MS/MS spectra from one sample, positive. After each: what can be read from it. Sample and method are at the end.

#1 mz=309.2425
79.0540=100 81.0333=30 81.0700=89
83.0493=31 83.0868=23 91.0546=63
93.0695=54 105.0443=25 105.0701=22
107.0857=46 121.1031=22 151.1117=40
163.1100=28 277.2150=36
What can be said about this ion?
Composition C19H33O3+; not identified further. Likely class: Fatty Acyls. Retention 3.6 min.
Peak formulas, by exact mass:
- 277.2150 = C18H29O2+ loss of CH4O
- 151.1117 = C10H15O+
- 107.0857 = C8H11+
- 105.0701 = C8H9+
- 93.0695 = C7H9+
- 91.0546 = C7H7+
- 83.0493 = C5H7O+
- 81.0700 = C6H9+
- 81.0333 = C5H5O+
- 79.0540 = C6H7+

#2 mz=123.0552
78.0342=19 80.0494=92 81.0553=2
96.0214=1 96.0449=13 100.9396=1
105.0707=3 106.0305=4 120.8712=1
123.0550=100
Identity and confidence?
C6H6N2O, seen as [M+H]+; assigned to Nicotinamide, NC(=O)c1cccnc1. Likely class: Pyridines and derivatives. Retention 3.9 min.
Peak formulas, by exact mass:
- 123.0550 = C6H7N2O+ precursor
- 96.0449 = C5H6NO+ loss of HCN
- 80.0494 = C5H6N+ loss of HNCO
- 78.0342 = C5H4N+ loss of CH3NO
Structure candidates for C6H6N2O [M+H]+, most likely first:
- Nicotinamide, NC(=O)c1cccnc1 0.90
- not listed 0.10

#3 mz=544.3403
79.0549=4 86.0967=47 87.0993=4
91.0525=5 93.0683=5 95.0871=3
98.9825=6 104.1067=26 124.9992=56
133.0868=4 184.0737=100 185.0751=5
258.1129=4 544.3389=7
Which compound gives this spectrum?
Lipid: LPC 20:4 (C28H50NO7P, [M+H]+). Double-bond position and branching are not determined. Retention 3.4 min.
Peak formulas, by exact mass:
- 544.3389 = C28H51NO7P+ precursor
- 258.1129 = C15H16NO3+
- 184.0737 = C5H15NO4P+
- 124.9992 = C2H6O4P+
- 104.1067 = C5H14NO+
- 86.0967 = C5H12N+

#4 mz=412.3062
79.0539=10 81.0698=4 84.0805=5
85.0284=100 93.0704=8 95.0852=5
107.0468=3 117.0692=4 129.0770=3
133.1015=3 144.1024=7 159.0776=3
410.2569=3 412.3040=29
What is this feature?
Lipid: CAR 16:2;O (C23H41NO5, [M+H]+). The places of the oxygens and of any double bond are not determined. Retention 2.9 min.
Peak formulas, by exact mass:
- 412.3040 = C23H42NO5+ precursor
- 144.1024 = C7H14NO2+
- 117.0692 = C9H9+
- 95.0852 = C7H11+
- 93.0704 = C7H9+
- 85.0284 = C4H5O2+
- 84.0805 = C5H10N+
- 79.0539 = C6H7+

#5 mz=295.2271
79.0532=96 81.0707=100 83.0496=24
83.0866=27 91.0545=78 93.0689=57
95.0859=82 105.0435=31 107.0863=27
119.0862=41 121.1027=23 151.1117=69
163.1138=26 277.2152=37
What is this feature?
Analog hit: a known compound | C=CCCCCCCCCCC=CC(O)CC(O)CO | [M+H-H2O]+ | delta +27.9949 | +CO. Ion formula C18H31O3+. Treat the relationship as a lead only. Retention 3.2 min.
Peak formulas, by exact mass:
- 277.2152 = C18H29O2+ loss of H2O
- 151.1117 = C10H15O+
- 119.0862 = C9H11+
- 107.0863 = C8H11+
- 95.0859 = C7H11+
- 93.0689 = C7H9+
- 91.0545 = C7H7+
- 81.0707 = C6H9+
- 79.0532 = C6H7+

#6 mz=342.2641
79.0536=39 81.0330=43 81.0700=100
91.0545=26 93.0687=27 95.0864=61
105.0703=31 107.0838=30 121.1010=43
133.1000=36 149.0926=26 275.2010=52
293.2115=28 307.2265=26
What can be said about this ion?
Composition C19H36NO4+; not identified further. Retention 3.8 min.
Peak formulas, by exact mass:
- 307.2265 = C19H31O3+ loss of H2O + NH3
- 293.2115 = C18H29O3+ loss of CH7NO
- 275.2010 = C18H27O2+ loss of CH9NO2
- 133.1000 = C10H13+
- 121.1010 = C9H13+
- 105.0703 = C8H9+
- 93.0687 = C7H9+
- 91.0545 = C7H7+
- 81.0700 = C6H9+
- 81.0330 = C5H5O+
- 79.0536 = C6H7+

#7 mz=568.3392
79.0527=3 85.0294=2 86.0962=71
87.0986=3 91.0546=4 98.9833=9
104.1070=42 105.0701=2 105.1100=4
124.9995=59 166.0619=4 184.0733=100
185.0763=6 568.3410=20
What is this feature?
lysophosphatidylcholine; LPC 22:6; C30H50NO7P; [M+H]+. Retention 3.3 min.
Peak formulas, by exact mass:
- 568.3410 = C30H51NO7P+ precursor
- 184.0733 = C5H15NO4P+
- 124.9995 = C2H6O4P+
- 104.1070 = C5H14NO+
- 98.9833 = H4O4P+
- 86.0962 = C5H12N+

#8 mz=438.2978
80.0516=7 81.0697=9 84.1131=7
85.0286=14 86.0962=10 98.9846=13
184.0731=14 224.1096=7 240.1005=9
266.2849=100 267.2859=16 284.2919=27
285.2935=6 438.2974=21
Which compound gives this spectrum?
Composition C21H45NO6P+; not identified further. Likely class: Glycerophospholipids. Retention 3.5 min.
Peak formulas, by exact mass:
- 438.2974 = C21H45NO6P+ precursor
- 266.2849 = C18H36N+
- 184.0731 = C5H15NO4P+
- 98.9846 = H4O4P+
- 86.0962 = C5H12N+
- 85.0286 = C4H5O2+
- 81.0697 = C6H9+

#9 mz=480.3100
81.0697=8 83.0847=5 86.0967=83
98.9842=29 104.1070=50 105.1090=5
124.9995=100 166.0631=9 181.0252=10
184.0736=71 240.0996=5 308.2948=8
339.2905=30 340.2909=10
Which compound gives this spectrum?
Composition C23H47NO7P+; not identified further. Likely class: Glycerophospholipids. Retention 3.5 min.
Peak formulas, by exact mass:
- 339.2905 = C21H39O3+
- 308.2948 = C20H38NO+
- 240.0996 = C8H19NO5P+
- 184.0736 = C5H15NO4P+
- 181.0252 = C5H10O5P+
- 166.0631 = C5H13NO3P+
- 124.9995 = C2H6O4P+
- 104.1070 = C5H14NO+
- 98.9842 = H4O4P+
- 86.0967 = C5H12N+
- 83.0847 = C6H11+
- 81.0697 = C6H9+

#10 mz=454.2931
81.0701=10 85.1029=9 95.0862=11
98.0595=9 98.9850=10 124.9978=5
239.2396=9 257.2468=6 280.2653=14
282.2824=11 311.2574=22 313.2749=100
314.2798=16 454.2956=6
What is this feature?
Fragments are those of a lysophosphatidylethanolamine. Mass fits LPE 16:0, C21H44NO7P, as [M+H]+. Retention 3.3 min.
Peak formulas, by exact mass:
- 454.2956 = C21H45NO7P+ precursor
- 313.2749 = C19H37O3+
- 311.2574 = C19H35O3+
- 257.2468 = C16H33O2+
- 98.9850 = H4O4P+
- 98.0595 = C5H8NO+
- 95.0862 = C7H11+
- 81.0701 = C6H9+

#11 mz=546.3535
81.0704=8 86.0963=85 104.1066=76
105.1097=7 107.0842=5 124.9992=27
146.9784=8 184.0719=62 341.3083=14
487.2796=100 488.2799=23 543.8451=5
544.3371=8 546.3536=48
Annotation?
C26H54NO7P, [M+Na]+: LPC 18:0 or an isomer (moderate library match). Class: lysophosphatidylcholine. Retention 3.6 min.
Peak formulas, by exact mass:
- 546.3536 = C26H54NNaO7P+ precursor
- 487.2796 = C23H45NaO7P+ loss of C3H9N
- 341.3083 = C24H39N+•
- 104.1066 = C5H14NO+
- 86.0963 = C5H12N+

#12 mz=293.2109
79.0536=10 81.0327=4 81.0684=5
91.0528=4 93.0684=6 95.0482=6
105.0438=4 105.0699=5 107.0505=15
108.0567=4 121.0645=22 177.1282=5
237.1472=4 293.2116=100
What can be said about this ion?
Composition C18H29O3+; not identified further. Retention 3.7 min.
Peak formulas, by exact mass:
- 293.2116 = C18H29O3+ precursor
- 237.1472 = C14H21O3+ loss of C4H8
- 121.0645 = C8H9O+
- 105.0699 = C8H9+
- 95.0482 = C6H7O+
- 81.0327 = C5H5O+
- 79.0536 = C6H7+
Structure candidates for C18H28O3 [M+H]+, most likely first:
- FA 18:4+1O, CCC=CCC1C(=O)C=CC1CCCCCCCC(=O)O 0.15
- not listed 0.85

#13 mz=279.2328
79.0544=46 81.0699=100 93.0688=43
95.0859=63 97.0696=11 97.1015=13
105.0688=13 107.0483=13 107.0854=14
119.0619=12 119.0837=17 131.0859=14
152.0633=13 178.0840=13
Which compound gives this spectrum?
Composition C18H31O2+; not identified further. Retention 3.5 min.
Peak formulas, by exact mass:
- 131.0859 = C10H11+
- 107.0854 = C8H11+
- 107.0483 = C7H7O+
- 105.0688 = C8H9+
- 97.1015 = C7H13+
- 95.0859 = C7H11+
- 93.0688 = C7H9+
- 81.0699 = C6H9+
- 79.0544 = C6H7+

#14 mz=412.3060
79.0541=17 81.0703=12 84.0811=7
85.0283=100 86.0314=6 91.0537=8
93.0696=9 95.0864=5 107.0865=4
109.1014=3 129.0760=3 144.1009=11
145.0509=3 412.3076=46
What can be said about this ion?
[M+H]+ of CAR 16:2;O, C23H41NO5 (rule-based lipid annotation). Only the carbons, unsaturation and extra oxygens of the chain are known. Retention 2.9 min.
Peak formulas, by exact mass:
- 412.3076 = C23H42NO5+ precursor
- 144.1009 = C7H14NO2+
- 93.0696 = C7H9+
- 91.0537 = C7H7+
- 85.0283 = C4H5O2+
- 84.0811 = C5H10N+
- 81.0703 = C6H9+
- 79.0541 = C6H7+

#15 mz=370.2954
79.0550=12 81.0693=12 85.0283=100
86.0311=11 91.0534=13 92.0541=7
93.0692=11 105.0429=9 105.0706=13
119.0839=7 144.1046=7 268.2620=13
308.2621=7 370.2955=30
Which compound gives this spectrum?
Composition C21H40NO4+; not identified further. Retention 3.1 min.
Peak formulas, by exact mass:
- 370.2955 = C21H40NO4+ precursor
- 268.2620 = C17H34NO+
- 105.0706 = C8H9+
- 93.0692 = C7H9+
- 91.0534 = C7H7+
- 85.0283 = C4H5O2+
- 81.0693 = C6H9+
- 79.0550 = C6H7+

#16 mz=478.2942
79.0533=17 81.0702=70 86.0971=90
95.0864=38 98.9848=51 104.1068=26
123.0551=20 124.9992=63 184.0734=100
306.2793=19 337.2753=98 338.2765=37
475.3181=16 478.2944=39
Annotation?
Composition C23H45NO7P+; not identified further. Likely class: Glycerophospholipids. Retention 3.3 min.
Peak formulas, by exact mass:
- 306.2793 = C20H36NO+
- 184.0734 = C5H15NO4P+
- 124.9992 = C2H6O4P+
- 104.1068 = C5H14NO+
- 98.9848 = H4O4P+
- 86.0971 = C5H12N+
- 81.0702 = C6H9+
- 79.0533 = C6H7+

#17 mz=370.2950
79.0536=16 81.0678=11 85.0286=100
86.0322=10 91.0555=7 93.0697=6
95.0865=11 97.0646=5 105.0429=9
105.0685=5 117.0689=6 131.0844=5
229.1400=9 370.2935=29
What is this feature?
Composition C21H40NO4+; not identified further. Retention 3.1 min.
Peak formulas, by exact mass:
- 370.2935 = C21H40NO4+ precursor
- 131.0844 = C10H11+
- 117.0689 = C9H9+
- 97.0646 = C6H9O+
- 93.0697 = C7H9+
- 85.0286 = C4H5O2+
- 79.0536 = C6H7+

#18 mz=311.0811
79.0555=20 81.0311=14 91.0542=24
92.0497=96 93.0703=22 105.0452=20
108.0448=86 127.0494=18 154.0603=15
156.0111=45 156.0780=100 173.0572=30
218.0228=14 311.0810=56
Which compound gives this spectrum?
Level 3: C12H14N4O4S | [M+H]+ | Sulfadimethoxine or isomer | c1(S(=O)(=O)Nc2cc(OC)nc(OC)n2)ccc(N)cc1 Alternative with the same formula: Sulfadoxine (COc1ncnc(NS(=O)(=O)c2ccc(N)cc2)c1OC). Compound class: Benzene and substituted derivatives. Retention 3.0 min.
Peak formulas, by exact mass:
- 311.0810 = C12H15N4O4S+ precursor
- 218.0228 = C6H8N3O4S+ loss of C6H7N
- 173.0572 = C9H7N3O+•
- 156.0111 = C6H6NO2S+
- 154.0603 = C6H8N3O2+
- 127.0494 = C5H7N2O2+
- 108.0448 = C6H6NO+
- 92.0497 = C6H6N+

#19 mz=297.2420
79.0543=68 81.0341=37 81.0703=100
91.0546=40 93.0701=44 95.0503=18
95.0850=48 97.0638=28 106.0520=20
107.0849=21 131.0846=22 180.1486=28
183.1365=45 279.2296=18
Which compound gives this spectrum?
Composition C18H33O3+; not identified further. Retention 3.6 min.
Peak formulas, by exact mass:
- 131.0846 = C10H11+
- 107.0849 = C8H11+
- 97.0638 = C6H9O+
- 95.0850 = C7H11+
- 93.0701 = C7H9+
- 91.0546 = C7H7+
- 81.0703 = C6H9+
- 81.0341 = C5H5O+
- 79.0543 = C6H7+

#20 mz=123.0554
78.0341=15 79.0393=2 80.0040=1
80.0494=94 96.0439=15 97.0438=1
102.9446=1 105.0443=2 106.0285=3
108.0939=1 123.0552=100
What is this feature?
C6H6N2O, seen as [M+H]+; assigned to Nicotinamide, NC(=O)c1cccnc1. Likely class: Pyridines and derivatives. Retention 3.4 min.
Peak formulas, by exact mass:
- 123.0552 = C6H7N2O+ precursor
- 96.0439 = C5H6NO+ loss of HCN
- 80.0494 = C5H6N+ loss of HNCO
- 78.0341 = C5H4N+ loss of CH3NO
Structure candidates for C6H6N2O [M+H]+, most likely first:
- Nicotinamide, NC(=O)c1cccnc1 0.90
- not listed 0.10

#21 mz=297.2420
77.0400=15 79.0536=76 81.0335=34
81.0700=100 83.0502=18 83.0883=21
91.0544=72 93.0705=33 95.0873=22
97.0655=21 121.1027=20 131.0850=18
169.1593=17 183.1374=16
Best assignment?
Composition C18H33O3+; not identified further. Retention 3.7 min.
Peak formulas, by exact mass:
- 183.1374 = C11H19O2+
- 169.1593 = C11H21O+
- 131.0850 = C10H11+
- 97.0655 = C6H9O+
- 93.0705 = C7H9+
- 91.0544 = C7H7+
- 81.0700 = C6H9+
- 81.0335 = C5H5O+
- 79.0536 = C6H7+

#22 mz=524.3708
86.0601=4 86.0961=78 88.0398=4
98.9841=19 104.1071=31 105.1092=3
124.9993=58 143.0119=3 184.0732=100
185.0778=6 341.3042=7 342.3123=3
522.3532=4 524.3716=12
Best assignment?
Fragments are those of a lysophosphatidylcholine. Mass fits LPC 18:0, C26H54NO7P, as [M+H]+. The spectrum gives chain length, not branching or attachment site. Retention 4.1 min.
Peak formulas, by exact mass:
- 524.3716 = C26H55NO7P+ precursor
- 341.3042 = C21H41O3+
- 184.0732 = C5H15NO4P+
- 124.9993 = C2H6O4P+
- 104.1071 = C5H14NO+
- 98.9841 = H4O4P+
- 86.0961 = C5H12N+

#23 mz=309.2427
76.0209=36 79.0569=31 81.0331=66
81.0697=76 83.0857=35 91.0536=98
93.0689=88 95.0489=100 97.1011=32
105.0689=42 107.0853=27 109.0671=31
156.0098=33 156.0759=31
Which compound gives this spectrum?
Composition C19H33O3+; not identified further. Retention 4.0 min.
Peak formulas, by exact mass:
- 107.0853 = C8H11+
- 105.0689 = C8H9+
- 97.1011 = C7H13+
- 95.0489 = C6H7O+
- 93.0689 = C7H9+
- 91.0536 = C7H7+
- 83.0857 = C6H11+
- 81.0697 = C6H9+
- 81.0331 = C5H5O+

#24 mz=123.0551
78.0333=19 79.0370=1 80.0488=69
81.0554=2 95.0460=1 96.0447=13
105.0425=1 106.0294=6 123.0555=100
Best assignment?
Composition C6H7N2O+; not identified further. Likely class: Pyridines and derivatives. Retention 3.4 min.
Peak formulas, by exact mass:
- 123.0555 = C6H7N2O+ precursor
- 106.0294 = C6H4NO+ loss of NH3
- 96.0447 = C5H6NO+ loss of HCN
- 80.0488 = C5H6N+ loss of HNCO
- 78.0333 = C5H4N+ loss of CH3NO

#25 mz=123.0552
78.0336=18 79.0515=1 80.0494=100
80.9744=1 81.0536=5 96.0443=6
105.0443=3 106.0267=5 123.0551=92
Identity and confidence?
C6H6N2O, seen as [M+H]+; assigned to Nicotinamide, NC(=O)c1cccnc1. Likely class: Pyridines and derivatives. Retention 3.4 min.
Peak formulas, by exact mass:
- 123.0551 = C6H7N2O+ precursor
- 96.0443 = C5H6NO+ loss of HCN
- 80.0494 = C5H6N+ loss of HNCO
- 78.0336 = C5H4N+ loss of CH3NO
Structure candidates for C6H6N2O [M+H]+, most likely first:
- Nicotinamide, NC(=O)c1cccnc1 0.90
- not listed 0.10

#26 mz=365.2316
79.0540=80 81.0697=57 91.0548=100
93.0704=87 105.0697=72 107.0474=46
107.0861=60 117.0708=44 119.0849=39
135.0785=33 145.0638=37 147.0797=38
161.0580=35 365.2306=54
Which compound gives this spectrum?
Ion C21H33O5+, likely [M+H]+ of C21H32O5; structure open. Retention 3.2 min.
Peak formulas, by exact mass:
- 365.2306 = C21H33O5+ precursor
- 147.0797 = C10H11O+
- 145.0638 = C10H9O+
- 119.0849 = C9H11+
- 107.0861 = C8H11+
- 105.0697 = C8H9+
- 93.0704 = C7H9+
- 91.0548 = C7H7+
- 81.0697 = C6H9+
- 79.0540 = C6H7+

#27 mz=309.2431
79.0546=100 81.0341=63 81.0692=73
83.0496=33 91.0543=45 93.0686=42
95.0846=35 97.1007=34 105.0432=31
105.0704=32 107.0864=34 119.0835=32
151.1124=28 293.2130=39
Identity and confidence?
Composition C19H33O3+; not identified further. Likely class: Fatty Acyls. Retention 3.5 min.
Peak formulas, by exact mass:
- 151.1124 = C10H15O+
- 105.0704 = C8H9+
- 97.1007 = C7H13+
- 95.0846 = C7H11+
- 91.0543 = C7H7+
- 83.0496 = C5H7O+
- 81.0692 = C6H9+
- 81.0341 = C5H5O+
- 79.0546 = C6H7+

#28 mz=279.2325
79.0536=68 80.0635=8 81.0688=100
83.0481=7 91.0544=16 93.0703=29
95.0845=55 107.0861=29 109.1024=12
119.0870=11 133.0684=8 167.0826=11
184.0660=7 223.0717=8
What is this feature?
Composition C18H31O2+; not identified further. Retention 3.5 min.
Peak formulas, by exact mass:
- 107.0861 = C8H11+
- 95.0845 = C7H11+
- 93.0703 = C7H9+
- 91.0544 = C7H7+
- 83.0481 = C5H7O+
- 81.0688 = C6H9+
- 79.0536 = C6H7+

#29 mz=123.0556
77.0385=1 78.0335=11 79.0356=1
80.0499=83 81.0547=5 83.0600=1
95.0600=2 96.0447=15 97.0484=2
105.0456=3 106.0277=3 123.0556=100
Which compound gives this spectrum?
Composition C6H7N2O+; not identified further. Likely class: Pyridines and derivatives. Retention 4.0 min.
Peak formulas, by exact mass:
- 123.0556 = C6H7N2O+ precursor
- 96.0447 = C5H6NO+ loss of HCN
- 80.0499 = C5H6N+ loss of HNCO
- 78.0335 = C5H4N+ loss of CH3NO

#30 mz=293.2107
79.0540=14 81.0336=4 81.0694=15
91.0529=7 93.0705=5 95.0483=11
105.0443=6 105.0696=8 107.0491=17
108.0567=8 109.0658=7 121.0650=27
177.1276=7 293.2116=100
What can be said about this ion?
Composition C18H29O3+; not identified further. Retention 3.7 min.
Peak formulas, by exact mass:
- 293.2116 = C18H29O3+ precursor
- 177.1276 = C12H17O+
- 121.0650 = C8H9O+
- 108.0567 = C7H8O+•
- 107.0491 = C7H7O+
- 105.0696 = C8H9+
- 95.0483 = C6H7O+
- 93.0705 = C7H9+
- 81.0694 = C6H9+
- 81.0336 = C5H5O+
- 79.0540 = C6H7+
Structure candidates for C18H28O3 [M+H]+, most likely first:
- FA 18:4+1O, CCC=CCC1C(=O)C=CC1CCCCCCCC(=O)O 0.15
- not listed 0.85

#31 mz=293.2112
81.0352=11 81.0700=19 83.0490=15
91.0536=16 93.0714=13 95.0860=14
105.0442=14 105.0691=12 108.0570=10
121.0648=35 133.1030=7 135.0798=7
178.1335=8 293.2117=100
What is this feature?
Composition C18H29O3+; not identified further. Retention 3.7 min.
Peak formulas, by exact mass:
- 293.2117 = C18H29O3+ precursor
- 135.0798 = C9H11O+
- 121.0648 = C8H9O+
- 108.0570 = C7H8O+•
- 105.0691 = C8H9+
- 95.0860 = C7H11+
- 91.0536 = C7H7+
- 83.0490 = C5H7O+
- 81.0700 = C6H9+
Structure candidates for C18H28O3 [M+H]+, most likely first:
- FA 18:4+1O, CCC=CCC1C(=O)C=CC1CCCCCCCC(=O)O 0.15
- not listed 0.85

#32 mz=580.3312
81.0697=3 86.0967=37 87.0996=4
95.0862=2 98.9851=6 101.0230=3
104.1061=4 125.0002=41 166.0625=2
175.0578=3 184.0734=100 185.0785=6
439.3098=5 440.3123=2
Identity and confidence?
Unknown. Retention 3.5 min.

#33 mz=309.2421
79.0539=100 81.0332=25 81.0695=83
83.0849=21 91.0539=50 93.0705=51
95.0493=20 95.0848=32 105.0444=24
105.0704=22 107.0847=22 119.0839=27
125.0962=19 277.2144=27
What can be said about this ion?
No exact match. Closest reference: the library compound, C=CCCCCCCCCCC=CC(O)CC(O)CO ([M+H-H2O]+ 267.2319), shifted by +42.0106 (+C2H2O). Ion formula C19H33O3+. The formula is firmer than the structure. Retention 3.6 min.
Peak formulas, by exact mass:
- 125.0962 = C8H13O+
- 107.0847 = C8H11+
- 105.0704 = C8H9+
- 95.0848 = C7H11+
- 95.0493 = C6H7O+
- 93.0705 = C7H9+
- 91.0539 = C7H7+
- 83.0849 = C6H11+
- 81.0695 = C6H9+
- 79.0539 = C6H7+

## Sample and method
Organism or sample type: Mus musculus
Mass spectrometer: maXis
Sample: health: uninfected control; material: heart tissue
Project: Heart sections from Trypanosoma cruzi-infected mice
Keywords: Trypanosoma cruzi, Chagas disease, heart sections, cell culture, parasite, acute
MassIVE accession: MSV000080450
